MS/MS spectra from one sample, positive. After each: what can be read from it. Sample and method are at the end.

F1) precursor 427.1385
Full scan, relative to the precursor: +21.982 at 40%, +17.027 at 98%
[427.1389] 100 (precursor); [193.0496] 35 (C10H9O4+); [359.0764] 22 (C18H15O8+ (loss of C5H8)); [69.0699] 20 (C5H9+); [217.0858] 5 (C13H13O3+); [341.0654] 4 (C18H13O7+ (loss of C5H10O)); [149.0231] 3 (C8H5O3+); [199.0755] 2 (C13H11O2+); [261.1122] 2 (C15H17O4+); [412.9344] 1; [385.0923] 1; [89.9860] 1; [78.8861] 1; [56.0681] 1; [249.0020] 1; [305.9231] 1; [199.0032] 1
Result: Ion C23H23O8+, likely [M+H]+ of C23H22O8; structure open. Eluted at 2.3 min. Collision energy 23.

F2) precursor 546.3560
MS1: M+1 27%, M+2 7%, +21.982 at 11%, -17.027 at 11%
[184.0734] 100 (C5H15NO4P+); [546.3582] 15 (precursor); [104.1071] 3
Result: Ion formula C28H53NO7P+; adduct and structure open. Class: Glycerophospholipids. Eluted at 4.5 min. Collision energy 23.

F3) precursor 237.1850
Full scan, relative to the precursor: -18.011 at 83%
[237.1851] 100 (precursor); [153.0908] 7 (C9H13O2+ (loss of C6H12)); [219.1744] 6 (C15H23O+ (loss of H2O)); [137.0959] 5 (C9H13O+); [191.1794] 5 (C14H23+ (loss of CH2O2)); [167.1064] 4 (C10H15O2+ (loss of C5H10)); [83.0852] 4 (C6H11+); [219.2107] 4; [227.9749] 3
Result: Ion formula C15H25O2+; adduct and structure open. Eluted at 2.8 min. Collision energy 23.

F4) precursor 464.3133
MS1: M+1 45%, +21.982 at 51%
[464.3123] 100 (precursor); [446.3034] 53 (C23H45NO5P+ (loss of H2O)); [292.3006] 30 (C20H38N+); [310.3118] 21; [157.0728] 9; [178.8604] 8; [192.8936] 7; [101.9019] 7
Result: Lipid LPE O-18:2 (C23H46NO6P, [M+H]+); chains and positions are not fixed. Eluted at 5.0 min. Collision energy 23.

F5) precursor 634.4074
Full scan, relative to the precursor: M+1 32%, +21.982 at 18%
[493.3885] 100 (C30H53O5+); [184.0733] 59 (C5H15NO4P+); [634.4014] 16 (precursor); [616.3964] 8 (C32H59NO8P+ (loss of H2O))
Result: Ion formula C32H61NO9P+; adduct and structure open. Class: Glycerophospholipids. Eluted at 5.0 min. Collision energy 23.

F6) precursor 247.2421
[247.2420] 100 (precursor); [135.1167] 7 (C10H15+); [149.1325] 6 (C11H17+ (loss of C7H14)); [121.1011] 4 (C9H13+); [163.1481] 3 (C12H19+ (loss of C6H12)); [95.0854] 3 (C7H11+); [177.1638] 2 (C13H21+ (loss of C5H10)); [109.1011] 2 (C8H13+); [107.0853] 2 (C8H11+); [81.0698] 2 (C6H9+); [191.1791] 1 (C14H23+ (loss of C4H8)); [137.1325] 1 (C10H17+); [151.1480] 1 (C11H19+ (loss of C7H12)); [123.1171] 1 (C9H15+); [165.1638] 1 (C12H21+ (loss of C6H10)); [83.0855] 1 (C6H11+); [97.1009] 1 (C7H13+); [219.2108] 1 (C16H27+ (loss of C2H4)); [73.0787] 1; [127.0349] 1; [56.0562] 1; [72.0121] 1; [98.9331] 1; [126.9536] 1
Result: Ion formula C18H31+; adduct and structure open. Eluted at 5.2 min. Collision energy 23.

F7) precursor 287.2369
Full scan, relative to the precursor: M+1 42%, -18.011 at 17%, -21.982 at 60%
[287.2369] 100 (precursor); [259.2422] 7 (C19H31+ (loss of CO)); [269.2265] 3 (C20H29+ (loss of H2O)); [141.1571] 2; [134.9878] 2; [62.0824] 2; [259.8195] 2; [161.8659] 2
Result: Ion formula C20H31O+; adduct and structure open. Eluted at 5.0 min. Collision energy 23.

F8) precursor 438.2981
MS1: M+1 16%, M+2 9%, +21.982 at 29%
[438.2973] 100 (precursor); [420.2871] 41 (C21H43NO5P+ (loss of H2O)); [266.2842] 40 (C18H36N+); [284.2944] 38 (C18H38NO+); [364.2604] 10 (C18H39NO4P+ (loss of C3H6O2)); [140.8517] 6; [133.0856] 6; [67.8992] 5; [63.0633] 5; [101.0250] 5; [140.8588] 5
Result: Lipid LPE O-16:1 (C21H44NO6P, [M+H]+); chains and positions are not fixed. Eluted at 4.9 min. Collision energy 23.

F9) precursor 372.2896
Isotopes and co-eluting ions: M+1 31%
[372.2898] 100 (precursor); [62.0600] 35 (C2H8NO+); [311.2376] 10 (C22H31O+ (loss of C2H7NO)); [356.0707] 10; [354.3353] 8; [130.8762] 8; [235.2423] 7 (C17H31+); [105.8593] 7; [177.2077] 7; [228.0676] 7; [79.9554] 7; [266.3123] 7; [348.7130] 6
Result: Level 3: NAE 22:6 | C24H37NO2 | [M+H]+. The chain is known only by its carbons and double bonds. Eluted at 4.8 min. Collision energy 23.

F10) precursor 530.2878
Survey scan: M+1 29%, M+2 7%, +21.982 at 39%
[389.2686] 100 (C24H37O4+); [103.0389] 42 (C4H7O3+); [269.2265] 11 (C20H29+); [203.1797] 9 (C15H23+); [330.2783] 6 (C22H36NO+); [57.0335] 5 (C3H5O+); [119.0858] 4; [390.2740] 4; [157.0506] 3
Result: Ion formula C26H45NO8P+; adduct and structure open. Class: Glycerophospholipids. Eluted at 4.4 min. Collision energy 23.

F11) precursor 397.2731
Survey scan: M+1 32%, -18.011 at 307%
[379.2628] 100 (C26H35O2+ (loss of H2O)); [397.2737] 53 (precursor); [127.1117] 14 (C8H15O+); [155.1430] 12 (C10H19O+); [81.0699] 10 (C6H9+); [57.0699] 7 (C4H9+)
Result: Formula only (level 4): ion C26H37O3+; adduct uncertain. Eluted at 5.2 min. Collision energy 23.

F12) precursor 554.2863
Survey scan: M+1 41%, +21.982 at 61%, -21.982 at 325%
[511.2421] 100 (C24H41NaO8P+ (loss of C2H5N)); [413.2666] 70; [554.2820] 66 (precursor); [164.0084] 59 (C2H8NNaO4P+); [413.3035] 21; [465.2382] 15 (C23H39NaO6P+ (loss of C3H7NO2)); [255.2317] 13 (C16H31O2+); [175.8063] 10; [304.8412] 9; [120.9660] 9; [81.9926] 9 (C3NO2+); [395.0593] 9; [210.8991] 8; [293.2267] 8 (C22H29+); [369.4498] 8
Result: Ion C26H46NNaO8P+, likely [M+Na]+ of C26H46NO8P; structure open. Eluted at 4.7 min. Collision energy 23.

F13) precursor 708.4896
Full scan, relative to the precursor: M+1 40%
[708.4890] 100 (precursor); [133.0859] 96 (C6H13O3+); [691.4597] 67; [89.0597] 59 (C4H9O2+); [277.2164] 49 (C18H29O2+); [177.1121] 43 (C8H17O4+); [321.2427] 30 (C20H33O3+); [599.1183] 20; [87.0443] 20 (C4H7O2+); [202.0658] 20 (C15H8N+); [175.0966] 19 (C8H15O4+); [165.0912] 18 (C10H13O2+); [579.3342] 15; [221.1389] 13 (C10H21O5+); [430.7480] 12
Result: Ion formula C36H70NO12+; adduct and structure open. Eluted at 3.3 min. Collision energy 23.

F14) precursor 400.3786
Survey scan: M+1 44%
[400.3784] 100 (precursor); [311.2944] 35 (C20H39O2+ (loss of C4H11NO)); [134.8883] 2; [360.0390] 2
Result: Ion formula C24H50NO3+; adduct and structure open. Eluted at 4.8 min. Collision energy 23.
Possible structures for C24H50NO3 [M]+ (probability): 2-hydroxyethyl-dimethyl-(2-octadecanoyloxyethyl)azanium, CCCCCCCCCCCCCCCCCC(=O)OCC[N+](C)(C)CCO (0.10); something else (0.90)

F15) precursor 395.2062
[225.1122] 100 (C12H17O4+); [395.2066] 45 (precursor); [55.0179] 28 (C3H3O+); [81.0699] 22 (C6H9+); [155.1066] 13 (C9H15O2+); [83.0855] 11 (C6H11+); [99.0805] 6 (C6H11O+); [153.0911] 5 (C9H13O2+)
Result: Best ion formula, uncertain: C21H31O7+. Eluted at 2.6 min. Collision energy 23.

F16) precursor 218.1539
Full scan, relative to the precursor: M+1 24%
[218.1539] 100 (precursor); [187.1118] 1 (C13H15O+ (loss of CH5N)); [204.0039] 1; [91.0545] 1 (C7H7+)
Result: Ion formula C14H20NO+; adduct and structure open. Eluted at 2.0 min. Collision energy 23.

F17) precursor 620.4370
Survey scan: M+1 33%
[603.4100] 100 (C32H59O10+ (loss of NH3)); [577.1337] 91; [193.0496] 83 (C10H9O4+); [133.0858] 61 (C6H13O3+); [149.0234] 51 (C8H5O3+); [277.2153] 46 (C18H29O2+); [620.4404] 46 (precursor); [89.0598] 43 (C4H9O2+); [177.1122] 43 (C8H17O4+); [491.2846] 28 (C24H43O10+); [321.2414] 24 (C20H33O3+); [534.1113] 21; [131.0701] 17 (C6H11O3+); [150.0268] 17; [386.0935] 14; [165.0909] 12 (C10H13O2+); [513.2968] 11; [359.0762] 10; [182.9974] 10; [158.9042] 10; [513.2403] 10; [482.4654] 9; [117.9815] 9; [395.9144] 9; [127.8670] 9; [69.9646] 8
Result: Ion C32H62NO10+, likely [M+NH4]+ of C32H58O10; structure open. Class: Benzene and substituted derivatives. Eluted at 3.1 min. Collision energy 23.
Possible structures for C32H58O10 [M+NH4]+ (probability): Igepal CA, CC(C)(C)CC(C)(C)c1ccc(OCCOCCOCCOCCOCCOCCOCCOCCOCCO)cc1 (0.49); CCCCCCCCc1ccc(OCCOCCOCCOCCOCCOCCOCCOCCOCCO)cc1 (0.13); something else (0.38)

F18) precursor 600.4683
[133.0857] 100 (C6H13O3+); [89.0597] 73 (C4H9O2+); [583.4402] 54 (C30H63O10+ (loss of NH3)); [177.1119] 47 (C8H17O4+); [257.2477] 39 (C16H33O2+); [600.4712] 23 (precursor); [231.9692] 22; [117.0912] 20 (C6H13O2+); [201.7635] 20; [259.0974] 20; [71.0857] 19 (C5H11+); [310.8595] 19; [461.0947] 18; [121.0826] 17
Result: [M+NH4]+ of C30H62O10. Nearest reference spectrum Polidocanol, CCCCCCCCCCCCOCCOCCOCCOCCOCCOCCOCCOCCOCCO; the fit is partial, so an isomer is as likely. Chain, branch and double-bond positions are not determined. Compound class: Organic oxygen compounds > Organooxygen compounds. Eluted at 4.4 min. Collision energy 23.

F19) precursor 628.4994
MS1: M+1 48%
[133.0860] 100 (C6H13O3+); [89.0595] 83 (C4H9O2+); [177.1124] 47 (C8H17O4+); [415.2529] 43 (C18H39O10+); [611.4730] 37 (C32H67O10+ (loss of NH3)); [628.5011] 29 (precursor); [329.3054] 20 (C20H41O3+); [285.2790] 18 (C18H37O2+); [345.1216] 14; [151.0445] 13; [154.8583] 12
Result: Ion C32H70NO10+, likely [M+NH4]+ of C32H66O10; structure open. Class: Organooxygen compounds. Eluted at 5.0 min. Collision energy 23.
Possible structures for C32H66O10 [M+NH4]+ (probability): CCCCCCCCCCCCCCOCCOCCOCCOCCOCCOCCOCCOCCOCCO (0.47); something else (0.53)

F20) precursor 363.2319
[317.2263] 100 (C24H29+ (loss of CH2O2)); [363.2318] 79 (precursor); [199.1481] 8 (C15H19+)
Result: Ion formula C25H31O2+; adduct and structure open. Eluted at 2.7 min. Collision energy 23.

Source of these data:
Source: Homo sapiens
Instrument: Thermo Orbitrap Exploris 240
Time: 48 hours post infection
Material: cultured fibroblast cells
Treatment: mock infection
Strain: HFF-hTERT fibroblasts
Sample: infection status: Uninfected
Data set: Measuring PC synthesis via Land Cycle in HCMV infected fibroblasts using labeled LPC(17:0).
